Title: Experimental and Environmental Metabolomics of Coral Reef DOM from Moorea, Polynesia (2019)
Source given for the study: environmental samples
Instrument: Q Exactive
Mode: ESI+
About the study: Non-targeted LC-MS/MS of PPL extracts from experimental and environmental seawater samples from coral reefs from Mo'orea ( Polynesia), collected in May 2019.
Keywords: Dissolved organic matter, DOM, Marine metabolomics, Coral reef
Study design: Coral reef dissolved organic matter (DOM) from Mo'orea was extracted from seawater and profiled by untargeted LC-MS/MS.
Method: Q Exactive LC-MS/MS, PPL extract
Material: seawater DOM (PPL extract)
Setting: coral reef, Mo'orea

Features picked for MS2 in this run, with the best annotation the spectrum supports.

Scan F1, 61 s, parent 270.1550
+++ (over 50%): m/z 89.0598 [C4H9O2+] 107.0703 [C4H11O3+]
++ (10 to 50%): m/z 75.0444 [C3H7O2+] 85.0286 [C4H5O2+] 87.0442 [C4H7O2+] 97.0285 [C5H5O2+] 111.0441 [C6H7O2+]
+ (up to 10%): m/z 126.0914 129.0548 [C6H9O3+] 147.0653 [C6H11O4+]
Annotation: The ion is C10H24NO7+. Estimated probability 1.00.

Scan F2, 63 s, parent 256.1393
+++ (over 50%): m/z 89.0598 [C4H9O2+] 107.0704 [C4H11O3+]
++ (10 to 50%): m/z 97.0285 [C5H5O2+] 133.0860 [C6H13O3+] 239.1491
+ (up to 10%): m/z 87.0442 [C4H7O2+] 112.0757 115.0390 [C5H7O3+] 177.1123 [C8H17O4+ loss of CH5NO3] 239.1135 [C9H19O7+ loss of NH3]
Annotation: Ion C9H22NO7+, likely [M+NH4]+ of C9H18O7; structure open. Estimated probability 0.98.

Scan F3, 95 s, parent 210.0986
+++ (over 50%): m/z 210.0981 [C8H12N5O2+ precursor]
++ (10 to 50%): m/z 85.0285 [C4H5O2+] 87.0442 [C4H7O2+] 195.0752 [C7H9N5O2+•]
+ (up to 10%): m/z 83.0493 [C5H7O+] 99.0441 [C5H7O2+] 101.0598 [C5H9O2+] 111.0440 143.0703 192.1013
Annotation: Ion C8H12N5O2+, likely [M+H]+ of C8H11N5O2; structure open. Estimated probability 0.96.

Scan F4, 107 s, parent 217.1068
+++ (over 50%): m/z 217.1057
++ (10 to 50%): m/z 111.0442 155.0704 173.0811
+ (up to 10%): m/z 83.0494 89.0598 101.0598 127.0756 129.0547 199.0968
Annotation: Unknown.

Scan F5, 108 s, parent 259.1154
+++ (over 50%): m/z 259.1156 [C10H20NaO6+ precursor]
++ (10 to 50%): m/z 129.0524 [C4H10NaO3+]
+ (up to 10%): m/z 83.0494 [C5H7O+] 99.0441 [C5H7O2+] 111.0440 [C6H7O2+] 113.0600 [C6H9O2+] 125.0599 [C7H9O2+] 138.0554 139.0753 [C8H11O2+] 199.1094
Annotation: Ion C10H20NaO6+, likely [M+Na]+ of C10H20O6; structure open. Another ion of the same compound would help confirm this. Estimated probability 0.93.

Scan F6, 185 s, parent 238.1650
+++ (over 50%): m/z 89.0598 [C4H9O2+] 133.0860 [C6H13O3+]
++ (10 to 50%): m/z 221.1386 [C10H21O5+ loss of NH3]
+ (up to 10%): m/z 87.0442 115.0755 127.0390 220.0616 220.0971 220.1351 238.1618
Annotation: The ion is C10H24NO5+. Estimated probability 1.00.

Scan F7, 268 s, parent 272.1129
+++ (over 50%): m/z 149.0234 [C8H5O3+]
++ (10 to 50%): m/z 89.0598 [C4H9O2+] 107.0703 [C4H11O3+] 193.0496 [C10H9O4+ loss of C2H9NO2]
+ (up to 10%): m/z 237.0759 [C12H13O5+ loss of H2O + NH3] 237.1117 255.1222
Annotation: The ion is C12H18NO6+. Estimated probability 1.00.

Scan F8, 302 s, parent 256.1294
+++ (over 50%): m/z 175.0503 [C9H7N2O2+ loss of C2H11NO2] 207.0765 [C10H11N2O3+ loss of CH7NO]
++ (10 to 50%): m/z 239.1028 [C11H15N2O4+ loss of NH3]
+ (up to 10%): m/z 104.0494 147.0553
Annotation: Ion C11H18N3O4+, likely [M+NH4]+ of C11H14N2O4; structure open. Class: Benzene and substituted derivatives. Estimated probability 0.98.
Candidates for C11H14N2O4 [M+NH4]+, with the chance of each: Obtucarbamate A, COC(=O)Nc1ccc(C)c(NC(=O)OC)c1 0.21; Obtucarbamate B, COC(=O)Nc1cccc(NC(=O)OC)c1C 0.04; not listed 0.75

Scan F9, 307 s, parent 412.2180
+++ (over 50%): m/z 217.1072 [C10H17O5+]
++ (10 to 50%): m/z 111.0442 [C6H7O2+] 115.0755 [C6H11O2+] 143.0704 [C7H11O3+] 155.0705 [C8H11O3+] 161.0811 [C7H13O4+] 173.0813 [C8H13O4+] 187.0967 [C9H15O4+] 249.1335 [C11H21O6+] 377.1605
Annotation: Ion C17H34NO10+, likely [M+NH4]+ of C17H30O10; structure open. Estimated probability 0.99.

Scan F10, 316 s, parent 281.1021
+++ (over 50%): m/z 149.0235 [C8H5O3+] 281.1021 [C14H17O6+ precursor]
++ (10 to 50%): m/z 193.0497 [C10H9O4+ loss of C4H8O2] 255.0865 [C12H15O6+ loss of C2H2]
+ (up to 10%): m/z 175.1116 [C12H15O+] 203.1066 [C13H15O2+ loss of CH2O4] 217.1226 235.1328 237.0758 [C12H13O5+ loss of C2H4O] 263.1285
Annotation: Tentative composition C14H17O6+. Estimated probability 0.88.

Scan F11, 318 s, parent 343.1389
+++ (over 50%): m/z 193.0496 [C10H9O4+] 281.1021 [C14H17O6+ loss of C2H6O2]
++ (10 to 50%): m/z 149.0234 [C8H5O3+] 255.0864 [C12H15O6+ loss of C4H8O2]
+ (up to 10%): m/z 119.0855 133.0285 [C8H5O2+] 165.0911 233.1174 237.0758 [C12H13O5+] 249.1492
Annotation: Ion C16H23O8+, likely [M+H]+ of C16H22O8; structure open. Estimated probability 1.00.
Candidates for C16H22O8 [M+H]+, with the chance of each: bis[2-(2-hydroxyethoxy)ethyl] benzene-1,3-dicarboxylate, O=C(OCCOCCO)c1cccc(C(=O)OCCOCCO)c1 0.11; bis[2-(2-hydroxyethoxy)ethyl] benzene-1,4-dicarboxylate, O=C(OCCOCCO)c1ccc(C(=O)OCCOCCO)cc1 0.10; not listed 0.79

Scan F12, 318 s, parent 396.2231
+++ (over 50%): m/z 217.1072 [C10H17O5+]
++ (10 to 50%): m/z 111.0441 [C6H7O2+] 113.0597 [C6H9O2+] 115.0754 [C6H11O2+] 143.0704 [C7H11O3+] 155.0704 [C8H11O3+] 161.0810 [C7H13O4+] 173.0811 [C8H13O4+] 187.0966 [C9H15O4+] 249.1334 [C11H21O6+]
Annotation: Ion C17H34NO9+, likely [M+NH4]+ of C17H30O9; structure open. Estimated probability 0.99.

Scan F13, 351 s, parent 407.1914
+++ (over 50%): m/z 155.0704 [C8H11O3+] 173.0811 [C8H13O4+]
++ (10 to 50%): m/z 111.0442 [C6H7O2+] 217.1071 [C10H17O5+] 261.1334 [C12H21O6+] 389.1817 [C18H29O9+ loss of H2O]
+ (up to 10%): m/z 83.0494 [C5H7O+] 89.0599 [C4H9O2+] 129.0548 [C6H9O3+] 142.0500
Annotation: The ion is C18H31O10+. Class: Carboxylic acids and derivatives. Estimated probability 1.00.

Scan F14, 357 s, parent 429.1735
+++ (over 50%): m/z 429.1735 [C18H30NaO10+ precursor]
++ (10 to 50%): m/z 257.0997 [C10H18NaO6+] 283.1154 [C12H20NaO6+]
+ (up to 10%): m/z 89.0598 [C4H9O2+] 99.0805 [C6H11O+] 111.0441 133.0859 [C6H13O3+] 155.0704 [C8H11O3+] 173.0812 [C8H13O4+] 394.1558
Annotation: Ion C18H30NaO10+, likely [M+Na]+ of C18H30O10; structure open. Estimated probability 0.97.
Candidates for C18H30O10 [M+Na]+, with the chance of each: O=C(O)CCCCC(=O)OCCOCCOCCOC(=O)CCCCC(=O)O 0.38; not listed 0.62

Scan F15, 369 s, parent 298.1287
+++ (over 50%): m/z 89.0598 [C4H9O2+] 133.0860 [C6H13O3+]
++ (10 to 50%): m/z 281.1025 [C14H17O6+ loss of NH3]
+ (up to 10%): m/z 107.0704 149.0233 193.0496 263.1282 281.1378
Annotation: Ion C14H20NO6+, likely [M+NH4]+ of C14H16O6; structure open. Estimated probability 0.74.
Candidates for C14H16O6 [M+NH4]+, with the chance of each: O=C1OCCOCCOCCOC(=O)c2ccccc21 (in silico) 0.13; O=C1OCCOCCOCCOC(=O)c2cccc1c2 0.08; O=C1OCCOCCOCCOC(=O)c2ccc1cc2 0.04; not listed 0.75

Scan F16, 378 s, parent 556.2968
+++ (over 50%): m/z 155.0705 [C8H11O3+] 173.0811 [C8H13O4+] 217.1074 [C10H17O5+]
++ (10 to 50%): m/z 111.0442 [C6H7O2+] 261.1336 [C12H21O6+] 433.2076
+ (up to 10%): m/z 83.0494 [C5H7O+] 129.0547 [C6H9O3+] 199.0964 [C10H15O4+] 389.1808
Annotation: Ion C24H46NO13+, likely [M+NH4]+ of C24H42O13; structure open. Class: Carboxylic acids and derivatives. Estimated probability 0.95.
Candidates for C24H42O13 [M+NH4]+, with the chance of each: O=C(CCCCC(=O)OCCOCCOC(=O)CCCCC(=O)OCCOCCO)OCCOCCO (in silico) 0.18; not listed 0.82

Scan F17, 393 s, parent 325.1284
+++ (over 50%): m/z 89.0598 [C4H9O2+]
++ (10 to 50%): m/z 133.0860 [C6H13O3+] 177.1123 [C8H17O4+] 193.0497 [C10H9O4+]
+ (up to 10%): m/z 149.0235 [C8H5O3+] 229.1228 [C15H17O2+ loss of CH4O5] 247.1333 [C15H19O3+ loss of CH2O4] 261.1489 307.1548 325.1288 [C16H21O7+ precursor]
Annotation: The ion is C16H21O7+. Class: Benzene and substituted derivatives. Estimated probability 0.96.
Candidates, with the chance of each: O=C(O)c1ccccc1C(=O)OCCOCCOCCOCCO as [M+H-H2O]+ 0.30; O=C1OCCOCCOCCOCCOC(=O)c2cccc1c2 as [M+H]+ 0.14; O=C1OCCOCCOCCOCCOC(=O)c2ccccc21 as [M+H]+ 0.05; not listed 0.51

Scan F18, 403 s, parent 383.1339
+++ (over 50%): m/z 193.0496 [C10H9O4+] 237.0758 [C12H13O5+]
++ (10 to 50%): m/z 149.0234 [C8H5O3+] 155.0704 [C8H11O3+] 365.1224 [C18H21O8+ loss of H2O]
+ (up to 10%): m/z 111.0441 [C6H7O2+] 173.0811 [C8H13O4+] 245.1171 [C15H17O3+] 287.1277 366.1611
Annotation: Ion C18H23O9+, likely [M+H]+ of C18H22O9; structure open. Estimated probability 0.85.

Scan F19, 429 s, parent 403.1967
+++ (over 50%): m/z 155.0704 [C8H11O3+]
++ (10 to 50%): m/z 83.0493 [C5H7O+] 111.0441 [C6H7O2+] 187.0966 [C9H15O4+]
+ (up to 10%): m/z 99.0441 [C5H7O2+] 115.0755 [C6H11O2+] 119.0856 [C9H11+] 127.0754 [C7H11O2+] 129.0547 [C6H9O3+] 385.2047
Annotation: The ion is C19H31O9+. Another ion of the same compound would help confirm this. Estimated probability 0.92.

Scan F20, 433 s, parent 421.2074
+++ (over 50%): m/z 155.0703 [C8H11O3+] 187.0965 [C9H15O4+]
++ (10 to 50%): m/z 111.0441 [C6H7O2+] 173.0810 [C8H13O4+] 217.1070 [C10H17O5+] 261.1333 [C12H21O6+]
+ (up to 10%): m/z 83.0493 [C5H7O+] 89.0598 [C4H9O2+] 99.0441 [C5H7O2+] 129.0546 [C6H9O3+]
Annotation: Ion C19H33O10+, likely [M+H]+ of C19H32O10; structure open. Class: Carboxylic acids and derivatives. Estimated probability 0.96.
Candidates for C19H32O10 [M+H]+, with the chance of each: COC(=O)CCCCC(=O)OCCOCCOC(=O)CCCCC(=O)OCCO (in silico) 0.13; not listed 0.87

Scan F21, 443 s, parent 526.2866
+++ (over 50%): m/z 155.0704 [C8H11O3+] 187.0966 [C9H15O4+] 261.1335 [C12H21O6+]
++ (10 to 50%): m/z 111.0441 [C6H7O2+] 115.0754 [C6H11O2+] 129.0546 [C6H9O3+] 143.0704 [C7H11O3+] 161.0811 [C7H13O4+] 173.0810 [C8H13O4+] 217.1071 [C10H17O5+]
Annotation: Ion C23H44NO12+, likely [M+NH4]+ of C23H40O12; structure open. Estimated probability 0.99.

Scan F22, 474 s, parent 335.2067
+++ (over 50%): m/z 155.0704 [C8H11O3+] 217.1068 [C10H17O5+]
++ (10 to 50%): m/z 111.0441 [C6H7O2+] 173.0812 [C8H13O4+] 243.1382 257.1541 317.1749 317.2120
+ (up to 10%): m/z 95.0855 [C7H11+] 119.0856 [C9H11+]
Annotation: Ion C16H31O7+, likely [M+H]+ of C16H30O7; structure open. Estimated probability 0.92.

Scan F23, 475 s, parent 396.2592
+++ (over 50%): m/z 155.0703 [C8H11O3+] 163.1329 [C8H19O3+] 173.0809 [C8H13O4+] 217.1072 [C10H17O5+]
++ (10 to 50%): m/z 89.0598 [C4H9O2+] 107.0703 [C4H11O3+] 111.0441 [C6H7O2+] 145.1223 [C8H17O2+] 261.1334
+ (up to 10%): m/z 199.0964 [C10H15O4+]
Annotation: Ion C18H38NO8+, likely [M+NH4]+ of C18H34O8; structure open. Estimated probability 1.00.
Candidates for C18H34O8 [M+NH4]+, with the chance of each: CCCCOCCOCCOC(=O)CCCCC(=O)OCCOCCO (in silico) 0.19; not listed 0.81

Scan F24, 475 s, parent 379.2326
+++ (over 50%): m/z 89.0599 [C4H9O2+] 155.0704 [C8H11O3+] 173.0811 [C8H13O4+] 217.1072 [C10H17O5+]
++ (10 to 50%): m/z 107.0704 [C4H11O3+] 111.0442 [C6H7O2+] 129.0548 [C6H9O3+] 145.1224 [C8H17O2+] 163.1330 [C8H19O3+] 261.1332 [C12H21O6+]
Annotation: Ion C18H35O8+, likely [M+H]+ of C18H34O8; structure open. Estimated probability 0.99.
Candidates for C18H34O8 [M+H]+, with the chance of each: CCCCOCCOCCOC(=O)CCCCC(=O)OCCOCCO (in silico) 0.17; CCCCOCCOCCOCCOCCOC(=O)CCCCC(=O)O 0.04; not listed 0.79

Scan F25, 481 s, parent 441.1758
+++ (over 50%): m/z 237.0758 [C12H13O5+]
++ (10 to 50%): m/z 111.0441 [C6H7O2+] 115.0754 [C6H11O2+] 149.0234 [C8H5O3+] 155.0703 [C8H11O3+] 187.0965 [C9H15O4+] 193.0496 [C10H9O4+] 281.1021 [C14H17O6+] 409.1495 [C20H25O9+ loss of CH4O]
+ (up to 10%): m/z 129.0546 [C6H9O3+]
Annotation: Ion C21H29O10+, likely [M+H]+ of C21H28O10; structure open. Estimated probability 0.86.

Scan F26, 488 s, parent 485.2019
+++ (over 50%): m/z 155.0703 [C8H11O3+] 281.1021 [C14H17O6+]
++ (10 to 50%): m/z 111.0441 [C6H7O2+] 149.0234 [C8H5O3+] 187.0966 [C9H15O4+] 193.0496 [C10H9O4+] 207.0653 [C11H11O4+] 237.0759 [C12H13O5+] 453.1758 [C22H29O10+ loss of CH4O]
+ (up to 10%): m/z 409.1497 [C20H25O9+ loss of C3H8O2]
Annotation: Ion C23H33O11+, likely [M+H]+ of C23H32O11; structure open. Estimated probability 0.90.

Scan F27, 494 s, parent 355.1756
+++ (over 50%): m/z 111.0442 [C6H7O2+] 121.0649 [C8H9O+] 155.0705 [C8H11O3+] 173.0812 [C8H13O4+] 217.1069 [C10H17O5+]
++ (10 to 50%): m/z 83.0494 [C5H7O+] 93.0700 [C7H9+] 129.0547 [C6H9O3+] 165.0550 [C9H9O3+] 203.1068 [C13H15O2+]
Annotation: Ion C18H27O7+, likely [M+H]+ of C18H26O7; structure open. Estimated probability 0.96.

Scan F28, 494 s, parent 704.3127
+++ (over 50%): m/z 155.0704 [C8H11O3+] 193.0497 [C10H9O4+]
++ (10 to 50%): m/z 111.0442 [C6H7O2+] 173.0812 [C8H13O4+] 217.1073 [C10H17O5+] 229.1436 [C12H21O4+] 237.0763 [C12H13O5+] 281.1024 [C14H17O6+] 409.1495 [C20H25O9+] 453.1761 [C22H29O10+]
Annotation: Ion C32H50NO16+, likely [M+NH4]+ of C32H46O16; structure open. Estimated probability 0.94.

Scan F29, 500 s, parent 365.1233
+++ (over 50%): m/z 155.0703 [C8H11O3+] 217.1072 [C10H17O5+]
++ (10 to 50%): m/z 111.0441 [C6H7O2+] 173.0810 [C8H13O4+]
+ (up to 10%): m/z 83.0493 [C5H7O+] 83.0857 [C6H11+] 85.0649 127.0754 129.0546 199.0965 [C10H15O4+]
Annotation: Tentative composition C18H21O8+. Estimated probability 0.85.

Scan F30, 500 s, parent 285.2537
+++ (over 50%): m/z 268.2274 [C16H30NO2+ loss of NH3]
++ (10 to 50%): m/z 95.0856 [C7H11+] 222.2219 [C15H28N+ loss of CH5NO2]
+ (up to 10%): m/z 81.0701 [C6H9+] 83.0857 [C6H11+] 109.1013 [C8H13+] 121.1012 [C9H13+] 166.1593 [C11H20N+] 250.2165 [C16H28NO+ loss of H2O + NH3] 253.1437
Annotation: Tentative composition C16H33N2O2+. Estimated probability 0.81.
